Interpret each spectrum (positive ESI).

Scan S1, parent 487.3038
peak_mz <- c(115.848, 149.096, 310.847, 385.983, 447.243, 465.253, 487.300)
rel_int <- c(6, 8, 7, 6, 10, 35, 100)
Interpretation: Not annotated. It comes off at 4.6 min.

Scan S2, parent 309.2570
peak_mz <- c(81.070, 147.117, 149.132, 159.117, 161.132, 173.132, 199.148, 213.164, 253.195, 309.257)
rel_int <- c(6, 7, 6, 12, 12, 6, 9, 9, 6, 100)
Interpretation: Composition C23H33+; not identified further. Another ion of the same compound would help confirm this. It comes off at 4.5 min.
Assigned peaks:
81.070 C6H9+
147.117 C11H15+
149.132 C11H17+
159.117 C12H15+
161.132 C12H17+
173.132 C13H17+
199.148 C15H19+
213.164 C16H21+
253.195 C19H25+
309.257 C23H33+ precursor

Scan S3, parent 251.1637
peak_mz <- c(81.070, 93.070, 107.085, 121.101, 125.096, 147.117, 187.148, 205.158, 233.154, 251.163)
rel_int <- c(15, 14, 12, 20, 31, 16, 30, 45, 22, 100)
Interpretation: Ion C15H23O3+, likely [M+H]+ of C15H22O3; structure open. It comes off at 4.4 min.
Assigned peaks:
81.070 C6H9+
93.070 C7H9+
107.085 C8H11+
121.101 C9H13+
125.096 C8H13O+
147.117 C11H15+
187.148 C14H19+
205.158 C14H21O+
233.154 C15H21O2+
251.163 C15H23O3+ precursor

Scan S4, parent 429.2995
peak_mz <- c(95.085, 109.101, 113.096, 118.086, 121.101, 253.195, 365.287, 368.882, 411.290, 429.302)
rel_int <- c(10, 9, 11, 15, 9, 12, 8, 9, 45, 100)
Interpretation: Composition C27H41O4+; not identified further. It comes off at 4.1 min.
Assigned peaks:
95.085 C7H11+
109.101 C8H13+
113.096 C7H13O+
121.101 C9H13+
253.195 C19H25+
411.290 C27H39O3+
429.302 C27H41O4+ precursor
Structure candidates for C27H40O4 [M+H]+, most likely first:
17(20)-Dehydrocryptogenin, CC(C(=O)CCC(C)CO)=C1C(=O)CC2C3CC=C4CC(O)CCC4(C)C3CCC12C: 0.26
CC12CCC(C(=O)O)CC1C1=CC(=O)C3C(CCC4C(C)(C)C(O)CCC34C)C1CC2: 0.04
other: 0.70

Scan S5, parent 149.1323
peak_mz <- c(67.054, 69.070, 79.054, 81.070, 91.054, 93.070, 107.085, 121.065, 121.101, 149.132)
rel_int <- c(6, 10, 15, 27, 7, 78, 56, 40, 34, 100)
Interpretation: Composition C11H17+; not identified further. It comes off at 4.4 min.
Assigned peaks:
67.054 C5H7+
69.070 C5H9+
79.054 C6H7+
81.070 C6H9+
91.054 C7H7+
93.070 C7H9+
107.085 C8H11+
121.101 C9H13+
149.132 C11H17+ precursor

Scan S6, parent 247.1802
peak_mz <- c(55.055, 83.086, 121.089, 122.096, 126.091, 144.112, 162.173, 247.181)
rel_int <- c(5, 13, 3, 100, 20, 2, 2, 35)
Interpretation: Composition C15H23N2O+; not identified further. It comes off at 4.1 min.
Assigned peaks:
55.055 C4H7+
83.086 C6H11+
122.096 C8H12N+
126.091 C7H12NO+
247.181 C15H23N2O+ precursor

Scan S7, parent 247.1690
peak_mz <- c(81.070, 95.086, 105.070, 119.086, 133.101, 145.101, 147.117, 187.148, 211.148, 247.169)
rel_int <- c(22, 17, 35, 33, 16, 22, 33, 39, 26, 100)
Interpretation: Composition C16H23O2+; not identified further. It comes off at 5.1 min.
Assigned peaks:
81.070 C6H9+
95.086 C7H11+
105.070 C8H9+
119.086 C9H11+
133.101 C10H13+
145.101 C11H13+
147.117 C11H15+
187.148 C14H19+
211.148 C16H19+
247.169 C16H23O2+ precursor

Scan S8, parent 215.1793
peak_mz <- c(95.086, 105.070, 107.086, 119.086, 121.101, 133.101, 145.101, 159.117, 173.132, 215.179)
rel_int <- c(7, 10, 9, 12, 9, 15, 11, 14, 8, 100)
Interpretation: Composition C16H23+; not identified further. It comes off at 5.1 min.
Assigned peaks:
95.086 C7H11+
105.070 C8H9+
107.086 C8H11+
119.086 C9H11+
121.101 C9H13+
133.101 C10H13+
145.101 C11H13+
159.117 C12H15+
173.132 C13H17+
215.179 C16H23+ precursor

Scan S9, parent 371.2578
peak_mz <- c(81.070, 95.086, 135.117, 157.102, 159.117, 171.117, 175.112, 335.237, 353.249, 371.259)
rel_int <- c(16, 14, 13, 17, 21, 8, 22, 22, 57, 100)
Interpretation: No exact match. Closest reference: Muricholic acid, CC(CCC(=O)O)C1CCC2C3C(O)C(O)C4CC(O)CCC4(C)C3CCC12C ([M+H-2H2O]+ 373.2737), shifted by -2.0157 (-H2). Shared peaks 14, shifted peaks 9. That gives C24H35O3+. Treat the relationship as a lead only. It comes off at 4.9 min.
Assigned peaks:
81.070 C6H9+
95.086 C7H11+
135.117 C10H15+
157.102 C12H13+
159.117 C12H15+
171.117 C13H15+
175.112 C12H15O+
335.237 C24H31O+
353.249 C24H33O2+
371.259 C24H35O3+ precursor

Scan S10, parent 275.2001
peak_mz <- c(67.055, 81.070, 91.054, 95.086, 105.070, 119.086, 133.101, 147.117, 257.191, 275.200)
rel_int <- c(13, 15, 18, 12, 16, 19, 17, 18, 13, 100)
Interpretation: Composition C18H27O2+; not identified further. Likely class: Fatty Acyls. It comes off at 4.3 min.
Assigned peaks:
67.055 C5H7+
81.070 C6H9+
91.054 C7H7+
95.086 C7H11+
105.070 C8H9+
119.086 C9H11+
133.101 C10H13+
147.117 C11H15+
275.200 C18H27O2+ precursor

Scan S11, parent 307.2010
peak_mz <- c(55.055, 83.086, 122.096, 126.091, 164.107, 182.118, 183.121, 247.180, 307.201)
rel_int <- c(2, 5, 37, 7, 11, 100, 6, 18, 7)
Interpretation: Tentative composition C17H27N2O3+. It comes off at 4.1 min.
Assigned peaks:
83.086 C6H11+
122.096 C8H12N+
126.091 C7H12NO+
164.107 C10H14NO+
182.118 C10H16NO2+
247.180 C15H23N2O+
307.201 C17H27N2O3+ precursor

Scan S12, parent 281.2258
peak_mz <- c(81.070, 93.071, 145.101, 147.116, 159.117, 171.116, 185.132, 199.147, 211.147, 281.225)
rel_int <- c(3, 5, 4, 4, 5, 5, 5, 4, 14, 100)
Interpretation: Composition C21H29+; not identified further. It comes off at 4.0 min.
Assigned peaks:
81.070 C6H9+
93.071 C7H9+
145.101 C11H13+
147.116 C11H15+
159.117 C12H15+
171.116 C13H15+
185.132 C14H17+
199.147 C15H19+
211.147 C16H19+
281.225 C21H29+ precursor

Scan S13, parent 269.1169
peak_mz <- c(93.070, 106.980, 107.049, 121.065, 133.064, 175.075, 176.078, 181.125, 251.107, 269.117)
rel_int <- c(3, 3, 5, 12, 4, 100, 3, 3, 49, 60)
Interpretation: Composition C17H17O3+; not identified further. It comes off at 4.1 min.
Assigned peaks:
107.049 C7H7O+
121.065 C8H9O+
133.064 C9H9O+
175.075 C11H11O2+
251.107 C17H15O2+
269.117 C17H17O3+ precursor

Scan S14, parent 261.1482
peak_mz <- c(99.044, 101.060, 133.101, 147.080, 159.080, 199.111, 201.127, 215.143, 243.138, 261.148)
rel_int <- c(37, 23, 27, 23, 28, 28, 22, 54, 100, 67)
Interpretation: Ion C16H21O3+, likely [M+H]+ of C16H20O3; structure open. It comes off at 4.3 min.
Assigned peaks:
99.044 C5H7O2+
101.060 C5H9O2+
133.101 C10H13+
147.080 C10H11O+
159.080 C11H11O+
199.111 C14H15O+
201.127 C14H17O+
215.143 C15H19O+
243.138 C16H19O2+
261.148 C16H21O3+ precursor
Structure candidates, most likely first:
CC(O)C=CC1C=CC(=O)C1=CCCCCCC(=O)O as [M+H-H2O]+: 0.07
CC=CCC1C=CC(=O)C1=CCC1CCCC(=O)O1 as [M+H]+: 0.05
other: 0.88

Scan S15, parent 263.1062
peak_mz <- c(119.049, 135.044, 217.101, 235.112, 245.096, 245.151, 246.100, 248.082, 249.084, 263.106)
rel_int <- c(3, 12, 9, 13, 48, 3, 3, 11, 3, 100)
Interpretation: Composition C18H15O2+; not identified further. It comes off at 4.2 min.
Assigned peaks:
119.049 C8H7O+
135.044 C8H7O2+
217.101 C17H13+
235.112 C17H15O+
245.096 C18H13O+
248.082 C17H12O2+•
263.106 C18H15O2+ precursor

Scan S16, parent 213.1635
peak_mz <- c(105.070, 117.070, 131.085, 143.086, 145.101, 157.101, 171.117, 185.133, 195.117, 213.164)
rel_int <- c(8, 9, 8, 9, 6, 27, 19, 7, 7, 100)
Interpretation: Composition C16H21+; not identified further. May be an in-source fragment. It comes off at 4.5 min.
Assigned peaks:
105.070 C8H9+
117.070 C9H9+
131.085 C10H11+
143.086 C11H11+
145.101 C11H13+
157.101 C12H13+
171.117 C13H15+
185.133 C14H17+
213.164 C16H21+ precursor

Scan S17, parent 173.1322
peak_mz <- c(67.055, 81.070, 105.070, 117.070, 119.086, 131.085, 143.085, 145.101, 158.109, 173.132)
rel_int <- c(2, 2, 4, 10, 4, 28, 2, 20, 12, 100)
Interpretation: Composition C13H17+; not identified further. May be an in-source fragment. It comes off at 4.5 min.
Assigned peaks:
67.055 C5H7+
81.070 C6H9+
105.070 C8H9+
117.070 C9H9+
119.086 C9H11+
131.085 C10H11+
143.085 C11H11+
145.101 C11H13+
158.109 C12H14+•
173.132 C13H17+ precursor

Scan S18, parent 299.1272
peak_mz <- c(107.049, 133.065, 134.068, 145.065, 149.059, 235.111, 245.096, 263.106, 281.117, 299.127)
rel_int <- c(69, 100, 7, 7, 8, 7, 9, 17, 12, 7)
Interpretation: [M+H]+ of Enterolactone (C18H18O4); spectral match. O=C1OCC(Cc2cccc(O)c2)C1Cc1cccc(O)c1. It comes off at 4.2 min.
Assigned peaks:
107.049 C7H7O+ (*Cc1cccc(O)c1)
133.065 C9H9O+
145.065 C10H9O+
149.059 C9H9O2+
235.111 C17H15O+
245.096 C18H13O+
263.106 C18H15O2+
281.117 C18H17O3+
299.127 C18H19O4+ precursor

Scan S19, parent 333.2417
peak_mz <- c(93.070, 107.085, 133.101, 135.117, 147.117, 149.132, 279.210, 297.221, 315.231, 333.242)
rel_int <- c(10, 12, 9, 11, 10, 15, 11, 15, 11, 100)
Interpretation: Ion C21H33O3+, likely [M+H]+ of C21H32O3; structure open. It comes off at 4.4 min.
Assigned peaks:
93.070 C7H9+
107.085 C8H11+
133.101 C10H13+
135.117 C10H15+
147.117 C11H15+
149.132 C11H17+
279.210 C21H27+
297.221 C21H29O+
315.231 C21H31O2+
333.242 C21H33O3+ precursor
Structure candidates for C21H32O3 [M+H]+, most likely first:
CC12CCC3C(CCC4CC(O)CCC43C)C1CC=C2C(=O)CO (in silico): 0.10
Alfaxalone, CC(=O)C1CCC2C3CCC4CC(O)CCC4(C)C3C(=O)CC12C: 0.07
CC(=O)C1=CC(O)C2C3CCC4CC(O)CCC4(C)C3CCC12C: 0.06
CC(=O)C1CC2C3CCC4CC(O)CCC4(C)C3CCC2(C)C1=O: 0.04
CC(=O)C12OC1CC1C3CCC4CC(O)CCC4(C)C3CCC12C: 0.03
other: 0.70

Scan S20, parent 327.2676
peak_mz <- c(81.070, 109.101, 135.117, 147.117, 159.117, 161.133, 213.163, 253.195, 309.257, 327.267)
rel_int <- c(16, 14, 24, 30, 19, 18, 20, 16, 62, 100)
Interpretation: Composition C23H35O+; not identified further. It comes off at 4.5 min.
Assigned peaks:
81.070 C6H9+
109.101 C8H13+
135.117 C10H15+
147.117 C11H15+
159.117 C12H15+
161.133 C12H17+
213.163 C16H21+
253.195 C19H25+
309.257 C23H33+
327.267 C23H35O+ precursor
Structure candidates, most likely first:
CC(=O)C(C)C1CCC2C3CC=C4CC(O)CCC4(C)C3CCC12C as [M+H-H2O]+: 0.08
C#CC(C)C1CCC2C3CC=C4CC(O)CCC4(C)C3CCC12C as [M+H]+: 0.07
other: 0.85

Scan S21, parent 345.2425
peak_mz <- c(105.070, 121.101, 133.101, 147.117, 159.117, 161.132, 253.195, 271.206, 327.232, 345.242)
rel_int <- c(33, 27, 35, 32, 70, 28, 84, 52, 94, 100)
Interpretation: Composition C22H33O3+; not identified further. It comes off at 4.1 min.
Assigned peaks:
105.070 C8H9+
121.101 C9H13+
133.101 C10H13+
147.117 C11H15+
159.117 C12H15+
161.132 C12H17+
253.195 C19H25+
271.206 C19H27O+
327.232 C22H31O2+
345.242 C22H33O3+ precursor
Structure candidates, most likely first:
Dinorhyocholic acid, CC(C(=O)O)C1CCC2C3C(O)C(O)C4CC(O)CCC4(C)C3CCC12C as [M+H-2H2O]+: 0.17
CC1C(=O)OC2CC3C4CCC5CC6OC6CC5(C)C4CCC3(C)C21 as [M+H]+: 0.09
CC1C(=O)OC2CC3C4CCC5CC(O)C(O)CC5(C)C4CCC3(C)C21 as [M+H-H2O]+: 0.07
CC(C(=O)O)C1CCC2C3CC(=O)C45CC4CCC5(C)C3CCC12C as [M+H]+: 0.04
CC1C(=O)OC2CC3C4CCC5CC(=O)CCC5(C)C4CCC3(C)C21 as [M+H]+: 0.04
other: 0.59

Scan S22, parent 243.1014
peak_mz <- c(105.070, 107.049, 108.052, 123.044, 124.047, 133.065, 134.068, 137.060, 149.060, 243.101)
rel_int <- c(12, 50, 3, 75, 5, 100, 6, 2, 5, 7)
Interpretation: Putatively Equol (C15H14O3, [M+H]+): C1Oc2cc(O)ccc2CC1c1ccc(O)cc1. It comes off at 4.1 min.
Assigned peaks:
105.070 C8H9+
107.049 C7H7O+ hydroxybenzyl
123.044 C7H7O2+
133.065 C9H9O+
137.060 C8H9O2+
149.060 C9H9O2+ (*C1COc2cc(O)ccc2C1)
243.101 C15H15O3+ precursor

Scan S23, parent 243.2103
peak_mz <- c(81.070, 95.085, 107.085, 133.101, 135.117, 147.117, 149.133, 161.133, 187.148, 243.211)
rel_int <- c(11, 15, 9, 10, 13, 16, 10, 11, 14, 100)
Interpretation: Composition C18H27+; not identified further. It comes off at 5.1 min.
Assigned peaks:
81.070 C6H9+
95.085 C7H11+
107.085 C8H11+
133.101 C10H13+
135.117 C10H15+
147.117 C11H15+
149.133 C11H17+
161.133 C12H17+
187.148 C14H19+
243.211 C18H27+ precursor

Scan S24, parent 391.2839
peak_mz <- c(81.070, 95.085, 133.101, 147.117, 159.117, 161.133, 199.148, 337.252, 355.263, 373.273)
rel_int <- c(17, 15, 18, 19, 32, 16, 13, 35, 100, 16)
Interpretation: Composition C24H39O4+; not identified further. Likely class: Steroids and steroid derivatives. It comes off at 4.6 min.
Assigned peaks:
81.070 C6H9+
95.085 C7H11+
133.101 C10H13+
147.117 C11H15+
159.117 C12H15+
161.133 C12H17+
199.148 C15H19+
337.252 C24H33O+
355.263 C24H35O2+
373.273 C24H37O3+

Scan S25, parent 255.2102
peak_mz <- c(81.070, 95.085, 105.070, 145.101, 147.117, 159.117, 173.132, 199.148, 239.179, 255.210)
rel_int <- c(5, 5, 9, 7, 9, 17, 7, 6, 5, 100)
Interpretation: Composition C19H27+; not identified further. It comes off at 4.5 min.
Assigned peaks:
81.070 C6H9+
95.085 C7H11+
105.070 C8H9+
145.101 C11H13+
147.117 C11H15+
159.117 C12H15+
173.132 C13H17+
199.148 C15H19+
239.179 C18H23+
255.210 C19H27+ precursor
Structure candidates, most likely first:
Androsterone, CC12CCC3C(CCC4CC(O)CCC43C)C1CCC2=O as [M+H-2H2O]+: 0.17
CC12CCCC1C1=CC=C3C=CCCC3(C)C1CC2 as [M+H]+: 0.16
other: 0.67

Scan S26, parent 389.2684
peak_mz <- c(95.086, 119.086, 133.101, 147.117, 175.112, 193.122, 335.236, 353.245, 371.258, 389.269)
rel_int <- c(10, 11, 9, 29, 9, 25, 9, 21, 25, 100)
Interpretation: Composition C24H37O4+; not identified further. It comes off at 5.0 min.
Assigned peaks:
95.086 C7H11+
119.086 C9H11+
133.101 C10H13+
147.117 C11H15+
175.112 C12H15O+
193.122 C12H17O2+
335.236 C24H31O+
371.258 C24H35O3+
389.269 C24H37O4+ precursor

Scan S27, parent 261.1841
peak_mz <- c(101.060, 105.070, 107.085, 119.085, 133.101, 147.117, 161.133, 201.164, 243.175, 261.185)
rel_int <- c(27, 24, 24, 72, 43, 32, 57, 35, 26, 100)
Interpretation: Composition C17H25O2+; not identified further. It comes off at 5.1 min.
Assigned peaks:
101.060 C5H9O2+
105.070 C8H9+
107.085 C8H11+
119.085 C9H11+
133.101 C10H13+
147.117 C11H15+
161.133 C12H17+
201.164 C15H21+
243.175 C17H23O+
261.185 C17H25O2+ precursor

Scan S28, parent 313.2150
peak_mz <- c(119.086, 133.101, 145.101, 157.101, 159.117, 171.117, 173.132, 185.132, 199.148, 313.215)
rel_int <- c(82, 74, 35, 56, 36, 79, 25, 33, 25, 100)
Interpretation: Tentative composition C21H29O2+. It comes off at 4.5 min.
Assigned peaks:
119.086 C9H11+
133.101 C10H13+
145.101 C11H13+
157.101 C12H13+
159.117 C12H15+
171.117 C13H15+
173.132 C13H17+
185.132 C14H17+
199.148 C15H19+
313.215 C21H29O2+ precursor

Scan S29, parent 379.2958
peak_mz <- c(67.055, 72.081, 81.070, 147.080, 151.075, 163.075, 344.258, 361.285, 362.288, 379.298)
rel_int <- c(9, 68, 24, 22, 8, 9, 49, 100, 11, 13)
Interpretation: Ion C22H39N2O3+, likely [M+H]+ of C22H38N2O3; structure open. It comes off at 4.6 min.
Assigned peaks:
67.055 C5H7+
72.081 C4H10N+
81.070 C6H9+
147.080 C10H11O+
151.075 C9H11O2+
163.075 C10H11O2+
344.258 C22H34NO2+
361.285 C22H37N2O2+
379.298 C22H39N2O3+ precursor

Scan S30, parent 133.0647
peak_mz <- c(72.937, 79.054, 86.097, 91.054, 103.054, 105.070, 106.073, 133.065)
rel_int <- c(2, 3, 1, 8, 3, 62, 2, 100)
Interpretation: Composition C9H9O+; not identified further. It comes off at 4.2 min.
Assigned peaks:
79.054 C6H7+
91.054 C7H7+
103.054 C8H7+
105.070 C8H9+
133.065 C9H9O+ precursor

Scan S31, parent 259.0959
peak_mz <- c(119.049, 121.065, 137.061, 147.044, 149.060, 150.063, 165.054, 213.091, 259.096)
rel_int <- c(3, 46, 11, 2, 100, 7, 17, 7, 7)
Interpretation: Composition C15H15O4+; not identified further. It comes off at 4.4 min.
Assigned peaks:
121.065 C8H9O+
137.061 C8H9O2+
149.060 C9H9O2+
165.054 C9H9O3+
213.091 C14H13O2+
259.096 C15H15O4+ precursor

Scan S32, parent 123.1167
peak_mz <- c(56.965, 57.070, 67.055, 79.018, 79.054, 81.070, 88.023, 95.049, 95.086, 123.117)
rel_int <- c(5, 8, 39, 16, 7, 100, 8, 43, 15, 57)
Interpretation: Composition C9H15+; not identified further. It comes off at 4.1 min.
Assigned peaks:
57.070 C4H9+
67.055 C5H7+
79.054 C6H7+
81.070 C6H9+
95.086 C7H11+
123.117 C9H15+ precursor

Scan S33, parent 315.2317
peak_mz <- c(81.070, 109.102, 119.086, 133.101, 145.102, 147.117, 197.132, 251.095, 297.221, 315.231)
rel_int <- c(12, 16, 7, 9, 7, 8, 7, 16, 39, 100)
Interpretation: Composition C21H31O2+; not identified further. It comes off at 4.7 min.
Assigned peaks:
81.070 C6H9+
109.102 C8H13+
119.086 C9H11+
133.101 C10H13+
145.102 C11H13+
147.117 C11H15+
197.132 C15H17+
297.221 C21H29O+
315.231 C21H31O2+ precursor
Structure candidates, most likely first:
5beta-dihydrodeoxycorticosterone, CC12CCC(=O)CC1CCC1C2CCC2(C)C(C(=O)CO)CCC12 as [M+H-H2O]+: 0.06
3alpha,20alpha,21-Trihydroxy-5beta-pregnane-11-one, CC12CC(=O)C3C(CCC4CC(O)CCC43C)C1CCC2C(O)CO as [M+H-2H2O]+: 0.05
other: 0.89

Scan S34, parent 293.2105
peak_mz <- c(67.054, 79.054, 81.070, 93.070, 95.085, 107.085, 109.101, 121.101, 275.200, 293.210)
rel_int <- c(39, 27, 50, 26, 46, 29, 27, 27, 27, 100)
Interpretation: Composition C18H29O3+; not identified further. It comes off at 4.3 min.
Assigned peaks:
67.054 C5H7+
79.054 C6H7+
81.070 C6H9+
93.070 C7H9+
95.085 C7H11+
107.085 C8H11+
109.101 C8H13+
121.101 C9H13+
275.200 C18H27O2+
293.210 C18H29O3+ precursor

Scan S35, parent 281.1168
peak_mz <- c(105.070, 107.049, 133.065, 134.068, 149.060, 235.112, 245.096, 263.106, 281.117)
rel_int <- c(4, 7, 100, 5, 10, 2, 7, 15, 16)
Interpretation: Composition C18H17O3+; not identified further. Likely class: Furanoid lignans. It comes off at 4.2 min.
Assigned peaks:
107.049 C7H7O+
133.065 C9H9O+
149.060 C9H9O2+
245.096 C18H13O+
263.106 C18H15O2+
281.117 C18H17O3+ precursor
Structure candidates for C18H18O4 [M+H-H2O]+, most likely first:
Enterolactone, O=C1OCC(Cc2cccc(O)c2)C1Cc1cccc(O)c1: 0.30
other: 0.70

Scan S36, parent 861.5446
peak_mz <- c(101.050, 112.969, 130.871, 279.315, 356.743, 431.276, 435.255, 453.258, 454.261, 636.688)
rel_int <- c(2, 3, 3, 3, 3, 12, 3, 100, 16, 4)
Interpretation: Unknown. It comes off at 4.5 min.

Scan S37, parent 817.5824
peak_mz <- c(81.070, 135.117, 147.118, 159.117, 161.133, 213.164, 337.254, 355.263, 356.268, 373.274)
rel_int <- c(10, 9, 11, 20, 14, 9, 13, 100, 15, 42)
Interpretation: Composition C48H81O10+; not identified further. It comes off at 4.5 min.
Assigned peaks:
81.070 C6H9+
135.117 C10H15+
147.118 C11H15+
159.117 C12H15+
161.133 C12H17+
213.164 C16H21+
355.263 C24H35O2+
373.274 C24H37O3+
Structure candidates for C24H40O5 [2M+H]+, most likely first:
Muricholic acid, CC(CCC(=O)O)C1CCC2C3C(O)C(O)C4CC(O)CCC4(C)C3CCC12C: 0.30
other: 0.70

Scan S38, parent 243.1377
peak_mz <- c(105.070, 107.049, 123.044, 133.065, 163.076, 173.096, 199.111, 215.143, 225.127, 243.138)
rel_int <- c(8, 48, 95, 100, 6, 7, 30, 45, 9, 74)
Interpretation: Composition C16H19O2+; not identified further. It comes off at 4.3 min.
Assigned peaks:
105.070 C8H9+
107.049 C7H7O+
123.044 C7H7O2+
133.065 C9H9O+
163.076 C10H11O2+
173.096 C12H13O+
199.111 C14H15O+
215.143 C15H19O+
225.127 C16H17O+
243.138 C16H19O2+ precursor

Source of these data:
Organism or sample type: Rattus
Instrument: Q Exactive
Study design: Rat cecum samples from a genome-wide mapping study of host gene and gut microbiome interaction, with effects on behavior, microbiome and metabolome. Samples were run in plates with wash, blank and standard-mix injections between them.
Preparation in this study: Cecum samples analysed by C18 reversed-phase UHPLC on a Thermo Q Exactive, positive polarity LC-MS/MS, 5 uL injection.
Material: cecum
Method: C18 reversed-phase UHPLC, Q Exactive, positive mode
Title: SEED - Rat Cecum
Repository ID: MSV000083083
